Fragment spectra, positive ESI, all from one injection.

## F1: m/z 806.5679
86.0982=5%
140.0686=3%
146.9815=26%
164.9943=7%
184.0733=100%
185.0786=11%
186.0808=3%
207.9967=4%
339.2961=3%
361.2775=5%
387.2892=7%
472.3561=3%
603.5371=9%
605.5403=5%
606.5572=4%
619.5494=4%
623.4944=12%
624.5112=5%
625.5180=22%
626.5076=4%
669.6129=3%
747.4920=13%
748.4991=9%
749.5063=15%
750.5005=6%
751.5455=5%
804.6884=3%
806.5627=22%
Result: Likely formula C46H80NO8P ([M+H]+, ion C46H81NO8P+). Class: Glycerophospholipids. (p = 0.90). RT = 526 s.
Fragment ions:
  164.9943 C4H6O5P+
  387.2892 C25H39O3+
  603.5371 C39H71O4+
  747.4920 C43H72O8P+
  806.5627 C46H81NO8P+ (precursor)

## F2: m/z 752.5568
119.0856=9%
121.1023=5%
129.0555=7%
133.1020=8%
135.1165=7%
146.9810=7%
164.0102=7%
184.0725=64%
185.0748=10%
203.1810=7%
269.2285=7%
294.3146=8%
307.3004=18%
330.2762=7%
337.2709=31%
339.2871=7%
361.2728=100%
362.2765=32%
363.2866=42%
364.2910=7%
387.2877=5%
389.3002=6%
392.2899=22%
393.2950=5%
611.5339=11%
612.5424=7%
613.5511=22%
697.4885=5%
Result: Ion formula C43H79NO7P+; adduct and structure open. Class: Glycerophospholipids. (p = 0.99). RT = 530 s.
Fragment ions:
  119.0856 C9H11+
  121.1023 C9H13+
  129.0555 C6H9O3+
  133.1020 C10H13+
  135.1165 C10H15+
  164.0102 C4H7NO4P+
  203.1810 C15H23+
  269.2285 C20H29+
  294.3146 C20H40N+
  307.3004 C21H39O+
  361.2728 C23H37O3+
  387.2877 C25H39O3+
  392.2899 C24H40O4+•

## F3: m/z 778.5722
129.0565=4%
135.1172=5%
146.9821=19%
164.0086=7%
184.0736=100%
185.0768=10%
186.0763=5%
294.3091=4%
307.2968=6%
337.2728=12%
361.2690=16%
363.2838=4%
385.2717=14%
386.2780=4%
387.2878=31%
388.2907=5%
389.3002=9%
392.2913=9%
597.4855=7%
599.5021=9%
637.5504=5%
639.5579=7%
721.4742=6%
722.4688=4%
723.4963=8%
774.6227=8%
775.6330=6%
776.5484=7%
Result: Likely formula C45H80NO7P ([M+H]+, ion C45H81NO7P+). Class: Glycerophospholipids. (p = 0.91). RT = 531 s.
Fragment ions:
  135.1172 C10H15+
  337.2728 C21H37O3+
  387.2878 C25H39O3+
  392.2913 C20H43NO4P+
  599.5021 C39H67O4+

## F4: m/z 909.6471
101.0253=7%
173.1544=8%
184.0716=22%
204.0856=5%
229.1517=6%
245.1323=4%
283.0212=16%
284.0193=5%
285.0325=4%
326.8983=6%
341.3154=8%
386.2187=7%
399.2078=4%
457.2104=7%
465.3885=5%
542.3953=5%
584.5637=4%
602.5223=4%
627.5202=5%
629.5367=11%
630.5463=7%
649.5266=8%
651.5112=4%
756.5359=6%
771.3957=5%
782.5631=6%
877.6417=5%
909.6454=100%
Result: No confident match or formula. RT = 532 s

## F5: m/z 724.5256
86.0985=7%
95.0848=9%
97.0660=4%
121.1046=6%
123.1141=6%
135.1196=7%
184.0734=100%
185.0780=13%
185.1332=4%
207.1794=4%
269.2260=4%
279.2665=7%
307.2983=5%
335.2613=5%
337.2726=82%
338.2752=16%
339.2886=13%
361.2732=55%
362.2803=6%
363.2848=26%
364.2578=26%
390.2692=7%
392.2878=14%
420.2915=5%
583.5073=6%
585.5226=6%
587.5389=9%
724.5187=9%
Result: Ion formula C41H75NO7P+; adduct and structure open. Class: Glycerophospholipids. (p = 0.94). RT = 532 s.
Fragment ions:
  95.0848 C7H11+
  97.0660 C6H9O+
  269.2260 C20H29+
  307.2983 C21H39O+
  337.2726 C21H37O3+
  339.2886 C21H39O3+
  361.2732 C23H37O3+
  362.2803 C19H41NO3P+
  583.5073 C39H67O3+
  585.5226 C39H69O3+
  587.5389 C39H71O3+

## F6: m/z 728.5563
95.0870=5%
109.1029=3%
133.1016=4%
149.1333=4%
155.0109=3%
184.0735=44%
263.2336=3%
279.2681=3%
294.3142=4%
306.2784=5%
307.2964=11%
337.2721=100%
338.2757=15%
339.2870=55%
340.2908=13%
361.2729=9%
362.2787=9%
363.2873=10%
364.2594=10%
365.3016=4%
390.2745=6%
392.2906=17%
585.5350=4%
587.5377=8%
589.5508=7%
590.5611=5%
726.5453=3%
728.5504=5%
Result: Ion formula C41H79NO7P+; adduct and structure open. Class: Glycerophospholipids. (p = 1.00). RT = 537 s.
Fragment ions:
  149.1333 C11H17+
  294.3142 C20H40N+
  306.2784 C20H36NO+
  337.2721 C21H37O3+
  361.2729 C23H37O3+
  363.2873 C23H39O3+
  364.2594 C18H39NO4P+
  390.2745 C20H41NO4P+
  392.2906 C20H43NO4P+
  587.5377 C39H71O3+

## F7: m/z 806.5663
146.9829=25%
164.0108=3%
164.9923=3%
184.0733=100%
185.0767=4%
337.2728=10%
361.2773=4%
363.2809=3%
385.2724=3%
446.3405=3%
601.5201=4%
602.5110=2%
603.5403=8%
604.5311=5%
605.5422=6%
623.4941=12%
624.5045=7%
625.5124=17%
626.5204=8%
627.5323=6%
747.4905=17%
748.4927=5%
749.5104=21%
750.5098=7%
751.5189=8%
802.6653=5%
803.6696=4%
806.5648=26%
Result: Likely formula C46H80NO8P ([M+H]+, ion C46H81NO8P+). Class: Glycerophospholipids. (p = 0.90). RT = 537 s.
Fragment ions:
  337.2728 C21H37O3+
  604.5311 C38H70NO4+
  627.5323 C41H71O4+
  749.5104 C43H74O8P+
  750.5098 C42H73NO8P+
  806.5648 C46H81NO8P+ (precursor)

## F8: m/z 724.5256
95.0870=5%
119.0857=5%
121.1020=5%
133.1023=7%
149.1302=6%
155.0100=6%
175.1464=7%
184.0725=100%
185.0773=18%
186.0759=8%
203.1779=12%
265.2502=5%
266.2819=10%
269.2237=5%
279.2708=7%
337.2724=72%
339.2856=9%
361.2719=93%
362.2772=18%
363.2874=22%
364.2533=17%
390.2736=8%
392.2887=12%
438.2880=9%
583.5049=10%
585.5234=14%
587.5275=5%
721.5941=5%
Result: Ion formula C41H75NO7P+; adduct and structure open. Class: Glycerophospholipids. (p = 0.94). RT = 537 s.
Fragment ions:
  119.0857 C9H11+
  121.1020 C9H13+
  133.1023 C10H13+
  155.0100 C3H8O5P+
  337.2724 C21H37O3+
  361.2719 C23H37O3+
  363.2874 C23H39O3+
  585.5234 C39H69O3+

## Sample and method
Sample origin: Homo sapiens
MS platform: maXis
Method: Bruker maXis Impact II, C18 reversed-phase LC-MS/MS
Material: sputum
Clinical group: cystic fibrosis
Extract: ethyl acetate and methanol
Data set: Longitudinal CF Sputum Samples
Tags: Cystic Fibrosis
MassIVE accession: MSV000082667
